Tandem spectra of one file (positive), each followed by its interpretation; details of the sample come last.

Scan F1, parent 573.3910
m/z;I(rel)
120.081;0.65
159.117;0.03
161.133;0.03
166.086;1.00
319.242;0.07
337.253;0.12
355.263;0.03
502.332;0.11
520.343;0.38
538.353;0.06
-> C33H53N2O6+; most likely C33H49NO6 as [M+NH4]+. No structure assigned. Likely class: Steroids and steroid derivatives. RT = 277 s.
Peak formulas, by exact mass: 120.081: C8H10N+; 166.086: C9H12NO2+; 319.242: C24H31+; 337.253: C24H33O+; 502.332: C33H44NO3+ (loss of H9NO3); 520.343: C33H46NO4+ (loss of 2 H2O + NH3); 538.353: C33H48NO5+ (loss of H2O + NH3)
Possible structures for C33H49NO6 [M+NH4]+ (probability): 0.20 Phe-CA, CC(CCC(=O)NC(Cc1ccccc1)C(=O)O)C1CCC2C3C(O)CC4CC(O)CCC4(C)C3CC(O)C12C; 0.16 Phe-gMCA, CC(CCC(=O)NC(Cc1ccccc1)C(=O)O)C1CCC2C3C(O)C(O)C4CC(O)CCC4(C)C3CCC12C (in silico); 0.64 other

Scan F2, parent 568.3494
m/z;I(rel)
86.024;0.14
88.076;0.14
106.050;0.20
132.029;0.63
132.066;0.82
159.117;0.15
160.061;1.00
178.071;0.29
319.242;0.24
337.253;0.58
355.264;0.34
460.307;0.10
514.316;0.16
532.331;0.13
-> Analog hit: Glu-aMCA | CC(CCC(=O)NC(CCC(=O)O)C(=O)O)C1CCC2C3C(O)C(O)C4CC(O)CCC4(C)C3CCC12C | [M+H]+ | delta +30.0106 | +CH2O. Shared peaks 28, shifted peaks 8. Likely C30H49NO9, observed as [M+H]+. The scaffold is a hypothesis. RT = 278 s.
Peak formulas, by exact mass: 132.066: C5H10NO3+; 159.117: C12H15+; 160.061: C6H10NO4+; 178.071: C6H12NO5+; 355.264: C24H35O2+; 514.316: C30H44NO6+ (loss of 3 H2O)

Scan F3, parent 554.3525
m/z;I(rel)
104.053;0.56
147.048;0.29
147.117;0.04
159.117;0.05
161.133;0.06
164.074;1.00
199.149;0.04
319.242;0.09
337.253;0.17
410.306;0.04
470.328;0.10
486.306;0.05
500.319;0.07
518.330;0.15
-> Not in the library, but it fragments like Met-bMCA (CSCCC(NC(=O)CCC(C)C1CCC2C3C(O)C(O)C4CC(O)CCC4(C)C3CCC12C)C(=O)O) offset by +14.0157 = +CH2. 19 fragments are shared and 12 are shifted. Formula C30H51NO6S, [M+H]+. Most simply one more CH2 (methylated form or homolog), position undetermined. RT = 287 s.
Peak formulas, by exact mass: 104.053: C4H10NS+; 147.048: C6H11O2S+; 147.117: C11H15+; 159.117: C12H15+; 161.133: C12H17+; 164.074: C6H14NO2S+; 199.149: C15H19+; 410.306: C27H40NO2+ (loss of C3H12O4S); 470.328: C29H44NO4+ (loss of CH8O2S); 486.306: C29H44NO3S+ (loss of CH8O3); 500.319: C30H46NO3S+ (loss of 3 H2O); 518.330: C30H48NO4S+ (loss of 2 H2O)

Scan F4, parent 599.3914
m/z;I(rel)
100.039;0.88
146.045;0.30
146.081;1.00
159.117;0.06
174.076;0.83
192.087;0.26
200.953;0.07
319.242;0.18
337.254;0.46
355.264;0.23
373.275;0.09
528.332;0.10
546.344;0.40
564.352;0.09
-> C31H55N2O9+; most likely C31H51NO9 as [M+NH4]+. No structure assigned. Likely class: Steroids and steroid derivatives. RT = 295 s.
Peak formulas, by exact mass: 100.039: C4H6NO2+; 146.045: C5H8NO4+; 146.081: C6H12NO3+; 159.117: C12H15+; 174.076: C7H12NO4+; 192.087: C7H14NO5+; 319.242: C24H31+; 373.275: C24H37O3+; 528.332: C31H46NO6+ (loss of H9NO3); 546.344: C31H48NO7+ (loss of 2 H2O + NH3); 564.352: C31H50NO8+ (loss of H2O + NH3)

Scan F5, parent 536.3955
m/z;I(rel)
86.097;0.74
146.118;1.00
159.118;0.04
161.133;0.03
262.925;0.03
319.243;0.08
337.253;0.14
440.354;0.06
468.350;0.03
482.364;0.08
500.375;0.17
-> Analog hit: Ile/Leu-gMCA | CCC(C)C(NC(=O)CCC(C)C1CCC2C3C(O)C(O)C4CC(O)CCC4(C)C3CCC12C)C(=O)O | [M+H]+ | delta +14.0157 | +CH2. (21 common, 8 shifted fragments) Formula C31H53NO6, [M+H]+. Likely change: one more CH2 (methylated form or homolog). RT = 312 s.
Peak formulas, by exact mass: 86.097: C5H12N+; 146.118: C7H16NO2+; 159.118: C12H15+; 161.133: C12H17+; 440.354: C29H46NO2+ (loss of C2H8O4); 482.364: C31H48NO3+ (loss of 3 H2O); 500.375: C31H50NO4+ (loss of 2 H2O)

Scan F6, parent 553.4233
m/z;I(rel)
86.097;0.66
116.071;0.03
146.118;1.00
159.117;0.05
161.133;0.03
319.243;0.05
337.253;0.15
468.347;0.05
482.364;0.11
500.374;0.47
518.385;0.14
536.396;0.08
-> C31H57N2O6+; most likely C31H53NO6 as [M+NH4]+. No structure assigned. Likely class: Steroids and steroid derivatives. RT = 312 s.
Peak formulas, by exact mass: 86.097: C5H12N+; 146.118: C7H16NO2+; 159.117: C12H15+; 468.347: C30H46NO3+ (loss of CH11NO3); 482.364: C31H48NO3+ (loss of H9NO3); 500.374: C31H50NO4+ (loss of 2 H2O + NH3); 518.385: C31H52NO5+ (loss of H2O + NH3); 536.396: C31H54NO6+ (loss of NH3)
Possible structures for C31H53NO6 [M+NH4]+ (probability): 0.10 COC(=O)C(CC(C)C)NC(=O)CCC(C)C1CCC2C3C(O)C(O)C4CC(O)CCC4(C)C3CCC12C (in silico); 0.07 CCC(C)C(NC(=O)CCC(C)C1CCC2C3C(O)C(O)C4CC(O)CCC4(C)C3CCC12C)C(=O)OC (in silico); 0.83 other

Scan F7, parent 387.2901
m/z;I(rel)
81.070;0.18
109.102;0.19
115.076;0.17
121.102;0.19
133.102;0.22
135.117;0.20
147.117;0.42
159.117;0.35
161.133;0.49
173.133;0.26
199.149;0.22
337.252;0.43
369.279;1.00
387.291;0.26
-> The ion is C25H39O3+. Likely class: Steroids and steroid derivatives. RT = 319 s.
Peak formulas, by exact mass: 81.070: C6H9+; 109.102: C8H13+; 115.076: C6H11O2+; 121.102: C9H13+; 133.102: C10H13+; 135.117: C10H15+; 147.117: C11H15+; 159.117: C12H15+; 161.133: C12H17+; 173.133: C13H17+; 199.149: C15H19+ (loss of C10H20O3); 337.252: C24H33O+ (loss of CH6O2); 369.279: C25H37O2+ (loss of H2O); 387.291: C25H39O3+ (precursor)

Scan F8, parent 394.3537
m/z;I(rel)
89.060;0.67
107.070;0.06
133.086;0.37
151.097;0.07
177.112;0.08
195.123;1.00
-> C21H48NO5+; most likely C21H44O5 as [M+NH4]+. No structure assigned. Likely class: Organooxygen compounds. RT = 432 s.
Peak formulas, by exact mass: 107.070: C4H11O3+; 151.097: C6H15O4+; 195.123: C8H19O5+ (loss of C13H29N)
Possible structures for C21H44O5 [M+NH4]+ (probability): 0.13 2-[2-[2-(2-tridecoxyethoxy)ethoxy]ethoxy]ethanol, CCCCCCCCCCCCCOCCOCCOCCOCCO; 0.06 2-[2-[2-(2-tridecan-7-yloxyethoxy)ethoxy]ethoxy]ethanol, CCCCCCC(CCCCCC)OCCOCCOCCOCCO; 0.04 CCCCCCCCCCCC(C)OCCOCCOCCOCCO (in silico); 0.77 other

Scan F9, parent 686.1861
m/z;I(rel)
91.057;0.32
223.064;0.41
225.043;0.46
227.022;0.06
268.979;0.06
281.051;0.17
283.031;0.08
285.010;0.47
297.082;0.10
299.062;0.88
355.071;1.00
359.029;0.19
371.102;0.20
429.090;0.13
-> Unassigned. RT = 452 s

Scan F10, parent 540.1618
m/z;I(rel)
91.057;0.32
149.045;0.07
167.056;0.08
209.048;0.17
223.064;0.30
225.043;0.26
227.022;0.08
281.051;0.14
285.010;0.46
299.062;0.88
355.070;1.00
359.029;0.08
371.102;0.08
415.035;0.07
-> No confident match or formula. RT = 452 s

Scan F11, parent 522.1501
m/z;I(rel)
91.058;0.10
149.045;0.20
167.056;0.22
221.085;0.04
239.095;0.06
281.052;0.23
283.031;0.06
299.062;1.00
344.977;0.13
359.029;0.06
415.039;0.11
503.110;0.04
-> Unknown. RT = 455 s

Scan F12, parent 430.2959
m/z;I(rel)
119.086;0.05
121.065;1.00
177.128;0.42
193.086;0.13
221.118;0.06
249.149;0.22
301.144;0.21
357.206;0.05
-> C26H40NO4+; most likely C26H36O4 as [M+NH4]+. No structure assigned. Likely class: Benzene and substituted derivatives. RT = 456 s.
Peak formulas, by exact mass: 119.086: C9H11+; 121.065: C8H9O+; 177.128: C12H17O+; 193.086: C11H13O3+; 221.118: C13H17O3+; 249.149: C15H21O3+ (loss of C11H19NO); 301.144: C18H21O4+ (loss of C8H19N); 357.206: C22H29O4+ (loss of C4H11N)

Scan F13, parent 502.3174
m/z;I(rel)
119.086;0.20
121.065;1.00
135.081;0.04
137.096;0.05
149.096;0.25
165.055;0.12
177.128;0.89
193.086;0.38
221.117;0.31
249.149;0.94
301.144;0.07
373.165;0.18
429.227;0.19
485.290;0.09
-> C29H44NO6+; most likely C29H40O6 as [M+NH4]+. No structure assigned. RT = 456 s.
Peak formulas, by exact mass: 119.086: C9H11+; 121.065: C8H9O+; 135.081: C9H11O+; 137.096: C9H13O+; 149.096: C10H13O+; 165.055: C9H9O3+; 177.128: C12H17O+; 193.086: C11H13O3+; 221.117: C13H17O3+; 249.149: C15H21O3+; 301.144: C18H21O4+; 373.165: C21H25O6+ (loss of C8H19N); 429.227: C25H33O6+ (loss of C4H11N); 485.290: C29H41O6+ (loss of NH3)

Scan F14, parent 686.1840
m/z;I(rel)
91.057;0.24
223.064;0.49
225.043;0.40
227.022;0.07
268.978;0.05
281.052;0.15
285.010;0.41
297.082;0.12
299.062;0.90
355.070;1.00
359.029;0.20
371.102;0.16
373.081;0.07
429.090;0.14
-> Not annotated. RT = 457 s

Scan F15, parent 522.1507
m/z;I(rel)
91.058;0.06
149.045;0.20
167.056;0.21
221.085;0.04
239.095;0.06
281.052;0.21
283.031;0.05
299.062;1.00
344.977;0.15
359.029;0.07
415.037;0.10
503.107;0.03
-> Unassigned. RT = 462 s

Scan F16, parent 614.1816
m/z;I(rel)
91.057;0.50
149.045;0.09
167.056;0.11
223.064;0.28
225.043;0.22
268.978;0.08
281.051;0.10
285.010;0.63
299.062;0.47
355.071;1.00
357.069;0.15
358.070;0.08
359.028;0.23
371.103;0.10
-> Not annotated. RT = 463 s

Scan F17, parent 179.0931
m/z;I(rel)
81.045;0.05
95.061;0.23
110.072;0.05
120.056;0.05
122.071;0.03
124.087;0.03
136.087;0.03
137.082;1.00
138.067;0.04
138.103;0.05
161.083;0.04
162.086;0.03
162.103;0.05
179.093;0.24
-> The ion is C8H11N4O+. RT = 464 s.
Peak formulas, by exact mass: 81.045: C4H5N2+ (loss of C4H6N2O); 95.061: C5H7N2+ (loss of C3H4N2O); 110.072: C5H8N3+ (loss of C3H3NO); 120.056: C6H6N3+ (loss of C2H5NO); 137.082: C6H9N4+ (loss of C2H2O); 138.067: C6H8N3O+ (loss of C2H3N); 161.083: C8H9N4+ (loss of H2O); 179.093: C8H11N4O+ (precursor)

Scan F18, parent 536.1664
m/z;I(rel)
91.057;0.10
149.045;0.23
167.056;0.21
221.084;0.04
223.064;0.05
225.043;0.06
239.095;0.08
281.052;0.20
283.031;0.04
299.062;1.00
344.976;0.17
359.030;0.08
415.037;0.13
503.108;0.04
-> Not annotated. RT = 467 s

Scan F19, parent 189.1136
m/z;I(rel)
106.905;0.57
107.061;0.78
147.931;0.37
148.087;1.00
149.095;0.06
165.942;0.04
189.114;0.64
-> The ion is C10H13N4+. RT = 470 s.
Peak formulas, by exact mass: 107.061: C6H7N2+ (loss of C4H6N2); 148.087: C8H10N3+ (loss of C2H3N); 189.114: C10H13N4+ (precursor)

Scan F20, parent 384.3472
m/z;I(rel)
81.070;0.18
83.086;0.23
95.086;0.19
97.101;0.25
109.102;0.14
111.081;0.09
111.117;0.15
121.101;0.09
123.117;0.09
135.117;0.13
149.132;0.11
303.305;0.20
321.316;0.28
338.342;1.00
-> C23H46NO3+; most likely C23H45NO3 as [M+H]+. No structure assigned. RT = 471 s.
Peak formulas, by exact mass: 81.070: C6H9+; 83.086: C6H11+; 95.086: C7H11+; 97.101: C7H13+; 109.102: C8H13+; 111.081: C7H11O+; 111.117: C8H15+; 121.101: C9H13+; 123.117: C9H15+; 135.117: C10H15+; 149.132: C11H17+; 303.305: C22H39+ (loss of CH7NO3); 321.316: C22H41O+ (loss of CH5NO2); 338.342: C22H44NO+ (loss of CH2O2)
Possible structures for C23H45NO3 [M+H]+ (probability): 0.14 23-amino-23-oxotricosanoic acid, NC(=O)CCCCCCCCCCCCCCCCCCCCCC(=O)O; 0.86 other

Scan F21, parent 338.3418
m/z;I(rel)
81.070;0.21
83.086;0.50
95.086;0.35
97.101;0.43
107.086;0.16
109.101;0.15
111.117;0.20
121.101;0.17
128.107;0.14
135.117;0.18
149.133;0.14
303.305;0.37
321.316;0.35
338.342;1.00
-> The ion is C22H44NO+. Likely class: Fatty Acyls. RT = 471 s.
Peak formulas, by exact mass: 81.070: C6H9+; 83.086: C6H11+; 95.086: C7H11+; 97.101: C7H13+; 107.086: C8H11+; 109.101: C8H13+; 111.117: C8H15+; 121.101: C9H13+; 128.107: C7H14NO+; 135.117: C10H15+; 149.133: C11H17+ (loss of C11H27NO); 303.305: C22H39+ (loss of H2O + NH3); 321.316: C22H41O+ (loss of NH3); 338.342: C22H44NO+ (precursor)

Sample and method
Instrument: Q Exactive
Preparation in this study: Bile acids coupled to amino acids using ethyl chloroformate and triethylamine with NaHCO3 or NaOH; mixtures analysed by positive mode LC-MS/MS on a Q Exactive.
This injection: material: synthetic conjugated bile acid mixture (bile acids CA, CDCA, DCA, HDCA, UDCA, aMCA, bMCA, gMCA with amino acids); method: Q Exactive, positive mode LC-MS/MS; run type: standard
Dataset: Synthetic Conjugated Bile Acid Mixtures qexactive
